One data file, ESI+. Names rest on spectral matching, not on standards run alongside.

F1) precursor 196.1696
strong (>30%): 196.170 [C12H22NO+ precursor]
medium (5-30%): 55.055 [C4H7+ loss of C8H15NO] 67.054 [C5H7+ loss of C7H15NO] 69.070 [C5H9+ loss of C7H13NO] 81.070 [C6H9+ loss of C6H13NO] 84.044 [C4H6NO+ loss of C8H16] 95.086 [C7H11+ loss of C5H11NO]
weak (<5%): 51.023 [C4H3+ loss of C8H19NO] 53.003 [C3HO+ loss of C9H21N] 53.039 [C4H5+ loss of C8H17NO] 55.018 [C3H3O+ loss of C9H19N] 55.935 56.050 [C3H6N+ loss of C9H16O] 56.965 57.070 [C4H9+ loss of C8H13NO] 70.065 [C4H8N+ loss of C8H14O] 79.054 [C6H7+ loss of C6H15NO] 83.085 [C6H11+ loss of C6H11NO] 84.081 [C5H10N+ loss of C7H12O] 90.008 93.070 [C7H9+ loss of C5H13NO]
Assignment: Ion C12H22NO+, likely [M+H]+ of C12H21NO; structure open. RT = 0.8 min.
Chance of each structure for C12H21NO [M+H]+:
- 5-[(E)-oct-1-enyl]pyrrolidin-2-one, CCCCCCC=CC1CCC(=O)N1 (16%)
- not listed (84%)

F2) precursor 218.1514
strong (>30%): 50.016 [C4H2+•] 51.023 [C4H3+ loss of C8H18NNaO] 53.039 [C4H5+ loss of C8H16NNaO] 95.049 [C6H7O+ loss of C6H14NNa] 96.052 218.152 [C12H21NNaO+ precursor]
medium (5-30%): 52.027 54.042 56.965 57.070 [C4H9+ loss of C8H12NNaO] 63.943 77.039 [C6H5+ loss of C6H16NNaO] 105.045 116.966 141.001 144.000 160.022 161.026 194.944
weak (<5%): 53.002 [C3HO+ loss of C9H20NNa]
Assignment: The ion is C12H21NNaO+. This ion alone may not settle the call. RT = 0.9 min

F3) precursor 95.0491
strong (>30%): 51.023 [C4H3+ loss of C2H4O] 95.049 [C6H7O+ precursor]
medium (5-30%): 50.016 [C4H2+•] 53.003 [C3HO+ loss of C3H6] 53.039 [C4H5+ loss of C2H2O] 67.054 [C5H7+ loss of CO]
weak (<5%): 53.939 55.018 [C3H3O+ loss of C3H4] 65.039 77.038 [C6H5+ loss of H2O] 81.034
Assignment: The ion is C6H7O+. Class: Phenols. RT = 1.0 min

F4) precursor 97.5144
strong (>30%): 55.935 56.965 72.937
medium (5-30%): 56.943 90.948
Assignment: No confident match or formula. RT = 1.0 min

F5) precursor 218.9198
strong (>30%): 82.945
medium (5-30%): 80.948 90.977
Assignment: Not annotated. RT = 1.2 min

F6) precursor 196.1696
strong (>30%): 196.170 [C12H22NO+ precursor]
medium (5-30%): 55.055 [C4H7+ loss of C8H15NO] 67.054 [C5H7+ loss of C7H15NO] 69.070 [C5H9+ loss of C7H13NO] 79.054 [C6H7+ loss of C6H15NO] 81.070 [C6H9+ loss of C6H13NO] 84.044 [C4H6NO+ loss of C8H16] 95.085 [C7H11+ loss of C5H11NO]
weak (<5%): 51.023 [C4H3+ loss of C8H19NO] 52.951 53.003 [C3HO+ loss of C9H21N] 53.039 [C4H5+ loss of C8H17NO] 55.018 [C3H3O+ loss of C9H19N] 56.050 [C3H6N+ loss of C9H16O] 56.965 57.070 [C4H9+ loss of C8H13NO] 66.038 70.065 [C4H8N+ loss of C8H14O] 83.086 [C6H11+ loss of C6H11NO] 84.081 [C5H10N+ loss of C7H12O] 91.921 93.070 [C7H9+ loss of C5H13NO] 98.060 [C5H8NO+ loss of C7H14]
Assignment: Ion C12H22NO+, likely [M+H]+ of C12H21NO; structure open. RT = 1.3 min.
Chance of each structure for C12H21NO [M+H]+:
- 5-[(E)-oct-1-enyl]pyrrolidin-2-one, CCCCCCC=CC1CCC(=O)N1 (16%)
- not listed (84%)

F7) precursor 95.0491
strong (>30%): 51.023 [C4H3+ loss of C2H4O] 53.039 [C4H5+ loss of C2H2O] 95.049 [C6H7O+ precursor]
medium (5-30%): 50.016 [C4H2+•] 53.003 [C3HO+ loss of C3H6] 56.965 67.054 [C5H7+ loss of CO] 77.039 [C6H5+ loss of H2O]
weak (<5%): 55.018 [C3H3O+ loss of C3H4] 55.055 65.039 [C5H5+ loss of CH2O]
Assignment: The ion is C6H7O+. RT = 1.8 min

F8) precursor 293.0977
strong (>30%): 86.060 [C4H8NO+] 132.066 [C5H10NO3+ loss of C5H7NO5] 160.060 [C6H10NO4+ loss of C4H7NO4] 293.098 [C10H17N2O8+ precursor]
medium (5-30%): 56.050 [C3H6N+] 60.045 [C2H6NO+] 74.060 [C3H8NO+] 88.039 [C3H6NO2+] 102.055 [C4H8NO2+ loss of C6H9NO6] 114.055 [C5H8NO2+ loss of C5H9NO6] 161.064
Assignment: Putatively EDTA (C10H16N2O8, [M+H]+): O=C(O)CN(CCN(CC(=O)O)CC(=O)O)CC(=O)O Regioisomers cannot be ruled out by MS2. RT = 1.9 min

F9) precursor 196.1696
strong (>30%): 196.170 [C12H22NO+ precursor]
medium (5-30%): 55.018 [C3H3O+ loss of C9H19N] 55.055 [C4H7+ loss of C8H15NO] 67.054 [C5H7+ loss of C7H15NO] 69.070 [C5H9+ loss of C7H13NO] 79.054 [C6H7+ loss of C6H15NO] 81.070 [C6H9+ loss of C6H13NO] 84.044 [C4H6NO+ loss of C8H16] 95.086 [C7H11+ loss of C5H11NO]
weak (<5%): 53.003 [C3HO+ loss of C9H21N] 53.039 [C4H5+ loss of C8H17NO] 56.965 57.070 [C4H9+ loss of C8H13NO] 70.065 [C4H8N+ loss of C8H14O] 84.081 [C5H10N+ loss of C7H12O] 91.054 [C7H7+ loss of C5H15NO] 91.924 93.070 [C7H9+ loss of C5H13NO] 96.133 105.069 [C8H9+ loss of C4H13NO] 111.968 112.018
Assignment: Ion C12H22NO+, likely [M+H]+ of C12H21NO; structure open. RT = 2.0 min.
Chance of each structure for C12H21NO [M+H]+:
- 5-[(E)-oct-1-enyl]pyrrolidin-2-one, CCCCCCC=CC1CCC(=O)N1 (16%)
- not listed (84%)

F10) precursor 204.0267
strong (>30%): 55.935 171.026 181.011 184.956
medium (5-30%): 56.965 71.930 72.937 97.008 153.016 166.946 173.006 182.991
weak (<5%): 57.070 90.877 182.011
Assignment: Not annotated. RT = 2.2 min

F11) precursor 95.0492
strong (>30%): 51.023 [C4H3+ loss of C2H4O] 95.049 [C6H7O+ precursor]
medium (5-30%): 50.016 [C4H2+•] 53.003 [C3HO+ loss of C3H6] 53.039 [C4H5+ loss of C2H2O] 56.965 67.054 [C5H7+ loss of CO]
weak (<5%): 53.939 55.018 [C3H3O+ loss of C3H4] 55.055 65.002 65.039 [C5H5+ loss of CH2O] 74.081 77.039 [C6H5+ loss of H2O]
Assignment: The ion is C6H7O+. May be an in-source fragment. RT = 2.2 min

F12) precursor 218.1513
strong (>30%): 50.016 [C4H2+•] 51.023 [C4H3+ loss of C8H18NNaO] 53.039 [C4H5+ loss of C8H16NNaO] 56.965 95.049 [C6H7O+ loss of C6H14NNa] 218.152 [C12H21NNaO+ precursor]
medium (5-30%): 51.019 52.027 54.042 55.935 57.070 [C4H9+ loss of C8H12NNaO] 96.052 105.045 138.092 [C8H12NO+ loss of C4H9Na] 141.001 142.997 144.000 161.026 184.958 194.943
weak (<5%): 63.943 72.937 77.038 [C6H5+ loss of C6H16NNaO] 81.034 100.008 160.023 212.953
Assignment: The ion is C12H21NNaO+. This ion alone may not settle the call. RT = 2.2 min

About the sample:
Organism: Homo sapiens
Acquired on: Q Exactive
Sample: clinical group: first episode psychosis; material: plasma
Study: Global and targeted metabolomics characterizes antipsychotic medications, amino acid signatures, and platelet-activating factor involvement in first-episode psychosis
